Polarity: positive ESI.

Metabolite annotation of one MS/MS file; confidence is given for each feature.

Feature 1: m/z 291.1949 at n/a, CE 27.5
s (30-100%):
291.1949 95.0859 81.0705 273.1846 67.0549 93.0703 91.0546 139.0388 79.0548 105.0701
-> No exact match. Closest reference: FA 18:3;O2 ([M+H-H2O]+ 293.2111), shifted by -2.0157 (-H2). That gives C18H27O3+. The scaffold is a hypothesis.
Annotated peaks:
- 291.1949 = C18H27O3+ (precursor)
- 273.1846 = C18H25O2+ (H2O lost)
- 105.0701 = C8H9+
- 95.0859 = C7H11+
- 93.0703 = C7H9+
- 91.0546 = C7H7+
- 81.0705 = C6H9+
- 79.0548 = C6H7+
- 67.0549 = C5H7+

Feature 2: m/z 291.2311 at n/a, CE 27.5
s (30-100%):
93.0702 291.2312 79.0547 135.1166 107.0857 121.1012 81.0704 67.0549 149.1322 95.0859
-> Ion formula C19H31O2+; adduct and structure open. Likely class: Fatty Acyls. Estimated probability 1.00.
Annotated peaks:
- 291.2312 = C19H31O2+ (precursor)
- 149.1322 = C11H17+
- 135.1166 = C10H15+
- 121.1012 = C9H13+
- 107.0857 = C8H11+
- 95.0859 = C7H11+
- 93.0702 = C7H9+
- 81.0704 = C6H9+
- 79.0547 = C6H7+
- 67.0549 = C5H7+

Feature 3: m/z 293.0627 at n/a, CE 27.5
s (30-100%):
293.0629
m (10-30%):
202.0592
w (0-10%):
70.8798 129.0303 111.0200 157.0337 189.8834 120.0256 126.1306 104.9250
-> Not annotated.

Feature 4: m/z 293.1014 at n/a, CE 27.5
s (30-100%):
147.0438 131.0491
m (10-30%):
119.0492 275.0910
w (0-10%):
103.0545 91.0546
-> Ion formula C15H17O6+; adduct and structure open. Likely class: Cinnamic acids and derivatives. Estimated probability 0.99.
Annotated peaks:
- 275.0910 = C15H15O5+ (H2O lost)
- 147.0438 = C9H7O2+
- 131.0491 = C9H7O+
- 119.0492 = C8H7O+
- 103.0545 = C8H7+
- 91.0546 = C7H7+

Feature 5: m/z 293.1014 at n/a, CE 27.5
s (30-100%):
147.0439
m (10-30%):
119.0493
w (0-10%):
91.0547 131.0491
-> Ion formula C15H17O6+; adduct and structure open. Likely class: Cinnamic acids and derivatives. Estimated probability 0.99.
Annotated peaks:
- 147.0439 = C9H7O2+
- 131.0491 = C9H7O+
- 119.0493 = C8H7O+
- 91.0547 = C7H7+

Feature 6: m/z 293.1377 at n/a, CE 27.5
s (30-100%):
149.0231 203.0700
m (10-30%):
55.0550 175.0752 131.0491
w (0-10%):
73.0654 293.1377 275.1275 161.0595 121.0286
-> Ion formula C16H21O5+; adduct and structure open. Estimated probability 1.00.
Annotated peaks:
- 293.1377 = C16H21O5+ (precursor)
- 275.1275 = C16H19O4+ (H2O lost)
- 203.0700 = C12H11O3+ (C4H10O2 lost)
- 175.0752 = C11H11O2+
- 161.0595 = C10H9O2+
- 149.0231 = C8H5O3+
- 131.0491 = C9H7O+
- 121.0286 = C7H5O2+
- 73.0654 = C4H9O+
- 55.0550 = C4H7+

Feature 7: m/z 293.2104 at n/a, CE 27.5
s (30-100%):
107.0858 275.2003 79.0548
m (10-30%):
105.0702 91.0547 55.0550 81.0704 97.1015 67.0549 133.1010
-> Ion formula C18H29O3+; adduct and structure open. Estimated probability 0.99.
Annotated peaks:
- 275.2003 = C18H27O2+ (H2O lost)
- 133.1010 = C10H13+
- 107.0858 = C8H11+
- 105.0702 = C8H9+
- 97.1015 = C7H13+
- 91.0547 = C7H7+
- 81.0704 = C6H9+
- 79.0548 = C6H7+
- 67.0549 = C5H7+
- 55.0550 = C4H7+

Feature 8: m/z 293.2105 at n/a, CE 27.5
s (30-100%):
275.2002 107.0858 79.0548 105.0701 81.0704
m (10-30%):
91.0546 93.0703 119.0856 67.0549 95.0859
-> Likely formula C18H28O3 ([M+H]+, ion C18H29O3+). Estimated probability 0.84.
Annotated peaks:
- 275.2002 = C18H27O2+ (H2O lost)
- 119.0856 = C9H11+
- 107.0858 = C8H11+
- 105.0701 = C8H9+
- 95.0859 = C7H11+
- 93.0703 = C7H9+
- 91.0546 = C7H7+
- 81.0704 = C6H9+
- 79.0548 = C6H7+
- 67.0549 = C5H7+

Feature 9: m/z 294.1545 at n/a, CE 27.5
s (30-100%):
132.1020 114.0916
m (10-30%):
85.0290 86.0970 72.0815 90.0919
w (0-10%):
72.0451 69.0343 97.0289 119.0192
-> Likely formula C12H23NO7 ([M+H]+, ion C12H24NO7+). Likely class: Organooxygen compounds. Estimated probability 0.95.
Annotated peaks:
- 132.1020 = C6H14NO2+
- 114.0916 = C6H12NO+
- 97.0289 = C5H5O2+
- 90.0919 = C4H12NO+
- 86.0970 = C5H12N+
- 85.0290 = C4H5O2+
- 72.0815 = C4H10N+
- 72.0451 = C3H6NO+
- 69.0343 = C4H5O+
Chance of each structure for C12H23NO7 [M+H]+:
- CC(=O)NCCCCOC1OC(CO)C(O)C(O)C1O (in silico) 0.16
- none of these 0.84

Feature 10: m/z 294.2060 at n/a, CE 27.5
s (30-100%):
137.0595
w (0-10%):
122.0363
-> Ion formula C17H28NO3+; adduct and structure open. Likely class: Phenols. Estimated probability 1.00.
Annotated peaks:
- 137.0595 = C8H9O2+

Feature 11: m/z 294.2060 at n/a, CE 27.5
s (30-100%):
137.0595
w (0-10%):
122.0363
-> Ion formula C17H28NO3+; adduct and structure open. Likely class: Phenols. Estimated probability 1.00.
Annotated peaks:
- 137.0595 = C8H9O2+

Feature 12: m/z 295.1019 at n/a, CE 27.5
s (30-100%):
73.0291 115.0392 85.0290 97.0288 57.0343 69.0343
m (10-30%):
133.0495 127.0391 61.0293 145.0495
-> Ion formula C11H19O9+; adduct and structure open. Estimated probability 1.00.
Annotated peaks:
- 145.0495 = C6H9O4+
- 133.0495 = C5H9O4+
- 127.0391 = C6H7O3+
- 115.0392 = C5H7O3+
- 97.0288 = C5H5O2+
- 85.0290 = C4H5O2+
- 73.0291 = C3H5O2+
- 69.0343 = C4H5O+
- 61.0293 = C2H5O2+
- 57.0343 = C3H5O+
